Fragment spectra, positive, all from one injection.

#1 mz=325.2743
"55.0552","10"(C4H7+) "67.0551","49"(C5H7+) "69.0709","28"(C5H9+) "81.0706","100"(C6H9+) "83.0863","14"(C6H11+) "85.0658","14"(C5H9O+) "91.9290","33" "91.9353","16" "95.0862","61"(C7H11+) "109.1019","27"(C8H13+) "123.1178","12"(C9H15+) "147.1177","14"(C11H15+) "293.2484","38"(C19H33O2+ (CH4O lost)) "325.2746","17"(C20H37O3+ (precursor))
Annotation: The ion is C20H37O3+. (p = 1.00). tR 4.6 min.
Structure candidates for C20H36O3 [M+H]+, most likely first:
- 2-methoxyethyl (9Z,12Z)-heptadeca-9,12-dienoate, CCCCC=CCC=CCCCCCCCC(=O)OCCOC (13%)
- something else (87%)

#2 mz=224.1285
"58.0661","12"(C3H8N+) "60.0816","6"(C3H10N+) "79.0549","15"(C6H7+) "91.0548","5"(C7H7+) "93.0705","43"(C7H9+) "119.0498","3"(C8H7O+) "121.0653","27"(C8H9O+) "149.0233","11" "165.0549","49"(C9H9O3+ (C3H9N lost)) "183.0923","3" "224.1283","100"(C12H18NO3+ (precursor))
Annotation: The ion is C12H18NO3+. (p = 1.00). tR 4.6 min.

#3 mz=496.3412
"60.0816","8"(C3H10N+) "86.0971","25"(C5H12N+) "104.1075","80"(C5H14NO+) "125.0001","11"(C2H6O4P+) "184.0736","100"(C5H15NO4P+) "478.3299","5"(C24H49NO6P+ (H2O lost)) "496.3403","45"(C24H51NO7P+ (precursor))
Annotation: Fragments are those of a lysophosphatidylcholine. Mass fits LPC 16:0, C24H50NO7P, as [M+H]+. tR 4.6 min.

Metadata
Source: Homo sapiens
Mass spectrometer: Q-Exactive
Preparation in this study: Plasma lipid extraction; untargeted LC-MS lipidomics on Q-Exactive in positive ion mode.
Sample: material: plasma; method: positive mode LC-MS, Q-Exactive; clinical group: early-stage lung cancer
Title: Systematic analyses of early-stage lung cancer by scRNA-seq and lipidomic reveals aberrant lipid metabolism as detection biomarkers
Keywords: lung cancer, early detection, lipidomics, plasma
